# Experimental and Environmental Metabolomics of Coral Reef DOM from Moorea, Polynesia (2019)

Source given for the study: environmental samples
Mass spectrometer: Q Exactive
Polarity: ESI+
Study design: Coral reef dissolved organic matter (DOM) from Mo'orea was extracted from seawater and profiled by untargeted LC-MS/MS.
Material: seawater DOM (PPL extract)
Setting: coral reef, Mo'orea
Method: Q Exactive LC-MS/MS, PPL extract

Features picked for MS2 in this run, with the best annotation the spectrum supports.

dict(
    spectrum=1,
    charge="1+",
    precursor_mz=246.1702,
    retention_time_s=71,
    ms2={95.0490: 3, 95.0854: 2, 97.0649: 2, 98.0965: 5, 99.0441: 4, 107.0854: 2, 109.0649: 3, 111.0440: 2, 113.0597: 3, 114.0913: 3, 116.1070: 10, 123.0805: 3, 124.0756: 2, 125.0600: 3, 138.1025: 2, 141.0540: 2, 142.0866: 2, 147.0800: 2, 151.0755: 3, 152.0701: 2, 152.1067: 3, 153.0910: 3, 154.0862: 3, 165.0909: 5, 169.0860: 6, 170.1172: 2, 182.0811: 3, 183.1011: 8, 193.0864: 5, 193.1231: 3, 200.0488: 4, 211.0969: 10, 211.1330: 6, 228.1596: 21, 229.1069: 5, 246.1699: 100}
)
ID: Peaks explained: 228.1596 C12H22NO3+, 183.1011 C10H15O3+, 116.1070 C6H14NO+. The ion is C12H24NO4+. (p = 0.99)

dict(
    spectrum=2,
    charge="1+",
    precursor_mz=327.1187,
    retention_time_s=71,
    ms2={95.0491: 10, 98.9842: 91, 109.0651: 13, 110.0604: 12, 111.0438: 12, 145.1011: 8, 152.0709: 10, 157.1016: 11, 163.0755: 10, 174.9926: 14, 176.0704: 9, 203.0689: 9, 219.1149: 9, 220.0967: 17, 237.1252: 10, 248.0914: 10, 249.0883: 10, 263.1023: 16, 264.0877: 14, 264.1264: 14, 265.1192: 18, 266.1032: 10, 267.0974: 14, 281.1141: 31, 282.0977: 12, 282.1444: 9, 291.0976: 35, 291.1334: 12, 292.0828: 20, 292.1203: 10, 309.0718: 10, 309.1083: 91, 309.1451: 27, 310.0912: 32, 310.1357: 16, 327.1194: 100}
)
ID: Fragment formulas: 309.1083 C14H17N2O6+, 291.0976 C14H15N2O5+. The ion is C14H19N2O7+. (p = 0.92)

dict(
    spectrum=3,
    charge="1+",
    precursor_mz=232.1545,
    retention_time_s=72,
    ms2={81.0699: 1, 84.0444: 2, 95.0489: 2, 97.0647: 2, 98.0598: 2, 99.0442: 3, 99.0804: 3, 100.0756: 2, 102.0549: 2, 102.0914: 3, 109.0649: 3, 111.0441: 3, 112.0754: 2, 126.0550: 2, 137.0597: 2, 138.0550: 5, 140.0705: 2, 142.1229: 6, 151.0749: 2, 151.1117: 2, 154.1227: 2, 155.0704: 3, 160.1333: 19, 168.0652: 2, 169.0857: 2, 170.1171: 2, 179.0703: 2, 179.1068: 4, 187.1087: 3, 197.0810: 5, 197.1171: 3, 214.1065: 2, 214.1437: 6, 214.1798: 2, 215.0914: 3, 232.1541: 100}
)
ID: Fragments: 214.1437 C11H20NO3+, 160.1333 C8H18NO2+, 142.1229 C8H16NO+. The ion is C11H22NO4+. (p = 1.00)

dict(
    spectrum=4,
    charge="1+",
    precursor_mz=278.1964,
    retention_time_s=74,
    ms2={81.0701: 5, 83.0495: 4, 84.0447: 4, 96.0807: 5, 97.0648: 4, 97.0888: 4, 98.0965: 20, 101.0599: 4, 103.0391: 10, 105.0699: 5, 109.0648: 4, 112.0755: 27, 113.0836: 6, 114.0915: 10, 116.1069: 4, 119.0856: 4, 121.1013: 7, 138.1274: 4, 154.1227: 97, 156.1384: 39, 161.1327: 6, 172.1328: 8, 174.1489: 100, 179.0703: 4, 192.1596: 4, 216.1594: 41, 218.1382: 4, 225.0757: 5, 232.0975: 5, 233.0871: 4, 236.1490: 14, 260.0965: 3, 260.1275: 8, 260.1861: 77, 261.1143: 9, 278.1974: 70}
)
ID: Assigned ions: 260.1861 C13H26NO4+, 216.1594 C11H22NO3+, 174.1489 C9H20NO2+. C13H28NO5+; most likely C13H27NO5 as [M+H]+. No structure assigned. (p = 0.85)

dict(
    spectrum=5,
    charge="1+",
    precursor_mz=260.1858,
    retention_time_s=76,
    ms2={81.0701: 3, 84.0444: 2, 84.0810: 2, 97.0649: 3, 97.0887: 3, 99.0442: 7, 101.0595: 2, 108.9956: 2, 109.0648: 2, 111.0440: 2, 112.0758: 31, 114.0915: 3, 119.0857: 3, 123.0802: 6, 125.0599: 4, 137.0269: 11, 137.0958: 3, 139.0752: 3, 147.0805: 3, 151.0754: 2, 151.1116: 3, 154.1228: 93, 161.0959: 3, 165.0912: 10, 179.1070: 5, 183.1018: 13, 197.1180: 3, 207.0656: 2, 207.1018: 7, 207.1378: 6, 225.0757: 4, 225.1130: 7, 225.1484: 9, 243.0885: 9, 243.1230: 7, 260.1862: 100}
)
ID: Assigned ions: 183.1018 C10H15O3+, 154.1228 C9H16NO+, 112.0758 C6H10NO+. The ion is C13H26NO4+. (p = 0.91)

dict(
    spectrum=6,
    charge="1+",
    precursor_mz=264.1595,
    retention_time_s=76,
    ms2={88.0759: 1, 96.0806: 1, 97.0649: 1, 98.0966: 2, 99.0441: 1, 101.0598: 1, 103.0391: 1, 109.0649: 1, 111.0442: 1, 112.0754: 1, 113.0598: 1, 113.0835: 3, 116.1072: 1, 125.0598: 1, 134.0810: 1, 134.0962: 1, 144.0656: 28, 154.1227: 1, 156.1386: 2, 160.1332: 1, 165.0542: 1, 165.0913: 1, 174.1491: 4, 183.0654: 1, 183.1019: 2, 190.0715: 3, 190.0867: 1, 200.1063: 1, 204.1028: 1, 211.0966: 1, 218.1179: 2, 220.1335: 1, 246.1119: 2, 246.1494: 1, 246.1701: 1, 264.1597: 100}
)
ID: Peaks explained: 218.1179 C13H16NO2+, 183.1019 C10H15O3+, 156.1386 C9H18NO+, 144.0656 C6H10NO3+, 101.0598 C5H9O2+, 98.0966 C6H12N+. The ion is C15H22NO3+. (p = 0.91)

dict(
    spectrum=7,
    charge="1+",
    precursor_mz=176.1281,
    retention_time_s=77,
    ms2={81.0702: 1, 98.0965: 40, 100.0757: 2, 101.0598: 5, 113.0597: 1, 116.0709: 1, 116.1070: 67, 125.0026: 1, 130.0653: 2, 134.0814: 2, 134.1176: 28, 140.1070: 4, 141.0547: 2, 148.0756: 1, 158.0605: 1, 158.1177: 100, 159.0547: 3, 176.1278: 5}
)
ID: C8H18NO3+; most likely C8H17NO3 as [M+H]+. No structure assigned. (p = 0.99).
Candidates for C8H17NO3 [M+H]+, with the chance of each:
  N,N-bis(2-hydroxypropyl)acetamide, CC(=O)N(CC(C)O)CC(C)O, p=12%
  other, p=88%

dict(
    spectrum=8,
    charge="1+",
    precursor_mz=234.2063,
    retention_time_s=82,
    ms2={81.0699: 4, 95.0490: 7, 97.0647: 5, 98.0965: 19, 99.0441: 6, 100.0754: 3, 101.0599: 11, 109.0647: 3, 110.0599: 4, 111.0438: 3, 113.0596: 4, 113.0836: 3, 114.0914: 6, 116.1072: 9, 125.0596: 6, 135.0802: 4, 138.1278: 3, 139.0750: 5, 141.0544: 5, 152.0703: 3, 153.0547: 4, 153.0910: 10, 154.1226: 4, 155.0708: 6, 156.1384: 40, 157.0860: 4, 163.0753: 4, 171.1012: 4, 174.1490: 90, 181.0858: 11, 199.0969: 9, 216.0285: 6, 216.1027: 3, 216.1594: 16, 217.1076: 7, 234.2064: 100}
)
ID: Main product ions: 174.1490 C9H20NO2+, 156.1384 C9H18NO+, 116.1072 C6H14NO+, 101.0599 C5H9O2+, 98.0965 C6H12N+, 95.0490 C6H7O+. C12H28NO3+; most likely C12H27NO3 as [M+H]+. No structure assigned. (p = 0.93)

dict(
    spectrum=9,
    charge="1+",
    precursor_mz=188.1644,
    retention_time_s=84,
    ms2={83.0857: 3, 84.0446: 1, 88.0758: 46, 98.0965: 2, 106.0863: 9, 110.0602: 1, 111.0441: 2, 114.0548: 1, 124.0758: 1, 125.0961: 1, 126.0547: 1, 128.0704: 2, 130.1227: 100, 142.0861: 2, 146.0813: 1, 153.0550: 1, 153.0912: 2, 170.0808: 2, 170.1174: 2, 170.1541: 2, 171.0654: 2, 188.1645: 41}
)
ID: Assigned ions: 130.1227 C7H16NO+, 106.0863 C4H12NO2+, 88.0758 C4H10NO+. The ion is C10H22NO2+. (p = 1.00)

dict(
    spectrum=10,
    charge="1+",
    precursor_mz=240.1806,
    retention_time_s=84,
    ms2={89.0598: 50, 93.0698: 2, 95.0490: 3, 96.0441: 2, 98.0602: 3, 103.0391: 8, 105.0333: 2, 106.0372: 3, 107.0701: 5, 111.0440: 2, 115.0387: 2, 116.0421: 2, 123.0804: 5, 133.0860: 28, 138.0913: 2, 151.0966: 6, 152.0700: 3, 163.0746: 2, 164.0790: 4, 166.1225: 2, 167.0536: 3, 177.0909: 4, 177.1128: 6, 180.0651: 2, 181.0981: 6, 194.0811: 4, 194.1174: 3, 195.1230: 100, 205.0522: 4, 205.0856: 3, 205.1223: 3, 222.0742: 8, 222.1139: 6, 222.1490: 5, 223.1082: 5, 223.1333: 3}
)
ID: C10H26NO5+; most likely C10H22O5 as [M+NH4]+. No structure assigned. (p = 0.91).
Candidates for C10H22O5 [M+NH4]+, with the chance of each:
  3,6,9,12-Tetraoxatetradecan-1-ol, CCOCCOCCOCCOCCO, p=43%
  other, p=57%

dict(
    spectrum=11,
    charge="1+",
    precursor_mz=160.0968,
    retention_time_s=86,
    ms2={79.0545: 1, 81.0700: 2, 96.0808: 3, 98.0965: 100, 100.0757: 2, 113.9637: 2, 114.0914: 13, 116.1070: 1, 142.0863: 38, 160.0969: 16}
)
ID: Fragment formulas: 142.0863 C7H12NO2+, 114.0914 C6H12NO+, 98.0965 C6H12N+. C7H14NO3+; most likely C7H13NO3 as [M+H]+. No structure assigned. (p = 0.93).
Candidates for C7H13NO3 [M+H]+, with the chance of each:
  7-amino-3-oxoheptanoic acid, NCCCCC(=O)CC(=O)O, p=10%
  other, p=90%

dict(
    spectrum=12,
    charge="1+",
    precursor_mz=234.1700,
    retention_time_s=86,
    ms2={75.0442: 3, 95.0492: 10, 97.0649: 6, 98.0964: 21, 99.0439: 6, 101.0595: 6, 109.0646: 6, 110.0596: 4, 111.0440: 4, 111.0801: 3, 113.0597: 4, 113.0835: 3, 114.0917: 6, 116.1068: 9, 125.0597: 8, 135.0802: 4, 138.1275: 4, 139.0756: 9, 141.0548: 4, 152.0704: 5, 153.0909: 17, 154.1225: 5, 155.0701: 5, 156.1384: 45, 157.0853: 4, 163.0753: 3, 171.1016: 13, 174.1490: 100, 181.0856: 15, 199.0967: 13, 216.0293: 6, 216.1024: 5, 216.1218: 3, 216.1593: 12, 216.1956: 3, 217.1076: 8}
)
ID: Main product ions: 174.1490 C9H20NO2+, 156.1384 C9H18NO+, 153.0909 C9H13O2+, 98.0964 C6H12N+. The ion is C11H24NO4+. (p = 0.98)

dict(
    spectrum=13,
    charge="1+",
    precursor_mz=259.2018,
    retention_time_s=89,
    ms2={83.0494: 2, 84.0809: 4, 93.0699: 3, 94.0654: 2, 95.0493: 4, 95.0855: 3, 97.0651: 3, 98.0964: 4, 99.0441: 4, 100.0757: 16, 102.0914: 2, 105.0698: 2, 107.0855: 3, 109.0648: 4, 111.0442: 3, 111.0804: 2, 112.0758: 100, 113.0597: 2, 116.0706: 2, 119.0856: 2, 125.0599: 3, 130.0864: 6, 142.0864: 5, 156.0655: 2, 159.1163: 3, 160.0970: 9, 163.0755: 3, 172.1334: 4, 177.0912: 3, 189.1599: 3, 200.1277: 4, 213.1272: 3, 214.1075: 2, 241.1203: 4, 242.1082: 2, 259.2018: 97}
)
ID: Main product ions: 172.1334 C9H18NO2+, 160.0970 C7H14NO3+, 142.0864 C7H12NO2+, 130.0864 C6H12NO2+, 112.0758 C6H10NO+, 100.0757 C5H10NO+. The ion is C13H27N2O3+. (p = 0.91)

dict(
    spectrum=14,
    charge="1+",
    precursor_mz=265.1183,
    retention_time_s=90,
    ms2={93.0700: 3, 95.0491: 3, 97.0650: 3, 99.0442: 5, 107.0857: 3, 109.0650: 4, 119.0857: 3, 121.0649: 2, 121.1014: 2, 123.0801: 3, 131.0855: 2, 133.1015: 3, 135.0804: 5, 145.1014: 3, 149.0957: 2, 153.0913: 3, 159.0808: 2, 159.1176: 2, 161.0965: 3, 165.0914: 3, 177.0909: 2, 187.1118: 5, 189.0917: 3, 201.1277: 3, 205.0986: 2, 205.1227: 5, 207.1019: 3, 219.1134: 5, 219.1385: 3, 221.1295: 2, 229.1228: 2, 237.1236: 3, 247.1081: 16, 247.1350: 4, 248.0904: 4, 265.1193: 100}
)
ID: Fragments: 247.1081 C13H15N2O3+, 219.1134 C12H15N2O2+. The ion is C13H17N2O4+. (p = 0.96)

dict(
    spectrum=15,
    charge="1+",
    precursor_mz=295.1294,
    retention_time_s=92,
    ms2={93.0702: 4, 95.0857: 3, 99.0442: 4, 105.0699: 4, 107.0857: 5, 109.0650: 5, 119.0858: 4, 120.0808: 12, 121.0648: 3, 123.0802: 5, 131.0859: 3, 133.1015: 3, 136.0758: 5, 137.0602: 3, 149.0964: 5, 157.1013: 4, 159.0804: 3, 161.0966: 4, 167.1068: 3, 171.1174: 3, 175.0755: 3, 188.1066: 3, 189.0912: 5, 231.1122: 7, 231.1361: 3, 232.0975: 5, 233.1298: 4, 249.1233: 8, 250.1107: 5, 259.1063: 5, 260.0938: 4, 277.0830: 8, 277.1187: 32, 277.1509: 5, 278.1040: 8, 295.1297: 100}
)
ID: Main product ions: 277.1187 C14H17N2O4+, 249.1233 C13H17N2O3+, 231.1122 C13H15N2O2+, 120.0808 C8H10N+. Tentative composition C14H19N2O5+. (p = 0.85)

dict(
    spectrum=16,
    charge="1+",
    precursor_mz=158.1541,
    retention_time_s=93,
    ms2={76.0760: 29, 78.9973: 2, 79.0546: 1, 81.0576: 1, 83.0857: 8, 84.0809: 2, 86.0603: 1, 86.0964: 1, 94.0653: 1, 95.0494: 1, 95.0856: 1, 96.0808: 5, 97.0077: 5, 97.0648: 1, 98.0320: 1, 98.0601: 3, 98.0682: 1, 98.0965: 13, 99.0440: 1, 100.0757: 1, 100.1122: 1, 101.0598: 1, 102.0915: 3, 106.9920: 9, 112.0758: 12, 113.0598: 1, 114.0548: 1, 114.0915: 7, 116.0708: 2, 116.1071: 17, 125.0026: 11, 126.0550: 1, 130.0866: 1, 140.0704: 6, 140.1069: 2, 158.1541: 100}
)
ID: Peaks explained: 116.1071 C6H14NO+, 98.0965 C6H12N+, 83.0857 C6H11+, 76.0760 C3H10NO+. C9H20NO+; most likely C9H19NO as [M+H]+. No structure assigned. (p = 0.92)

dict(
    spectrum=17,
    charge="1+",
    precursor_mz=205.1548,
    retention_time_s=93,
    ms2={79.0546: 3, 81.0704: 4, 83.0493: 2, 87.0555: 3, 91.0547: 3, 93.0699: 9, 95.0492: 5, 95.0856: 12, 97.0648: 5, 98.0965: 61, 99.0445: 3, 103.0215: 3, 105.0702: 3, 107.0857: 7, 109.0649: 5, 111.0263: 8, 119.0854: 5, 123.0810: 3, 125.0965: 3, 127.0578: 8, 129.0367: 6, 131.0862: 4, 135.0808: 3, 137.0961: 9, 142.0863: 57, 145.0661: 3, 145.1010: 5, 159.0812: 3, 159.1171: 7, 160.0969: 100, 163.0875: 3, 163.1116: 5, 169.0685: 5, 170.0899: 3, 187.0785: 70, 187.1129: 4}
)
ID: Assigned ions: 160.0969 C7H14NO3+, 142.0863 C7H12NO2+, 98.0965 C6H12N+. The ion is C9H21N2O3+. (p = 1.00)

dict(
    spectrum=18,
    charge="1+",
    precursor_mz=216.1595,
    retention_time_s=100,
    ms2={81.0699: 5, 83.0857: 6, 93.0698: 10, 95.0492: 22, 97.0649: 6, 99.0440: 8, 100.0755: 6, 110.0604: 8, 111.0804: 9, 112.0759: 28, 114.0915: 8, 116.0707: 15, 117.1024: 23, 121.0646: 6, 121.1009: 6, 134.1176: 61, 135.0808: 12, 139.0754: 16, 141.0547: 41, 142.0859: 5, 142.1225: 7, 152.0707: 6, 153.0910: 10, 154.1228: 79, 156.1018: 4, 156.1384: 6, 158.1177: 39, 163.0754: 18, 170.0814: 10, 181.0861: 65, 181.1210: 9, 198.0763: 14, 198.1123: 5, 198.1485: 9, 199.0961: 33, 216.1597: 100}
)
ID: Main product ions: 158.1177 C8H16NO2+, 154.1228 C9H16NO+, 139.0754 C8H11O2+, 134.1176 C6H16NO2+, 112.0759 C6H10NO+, 95.0492 C6H7O+. The ion is C11H22NO3+. (p = 0.91)
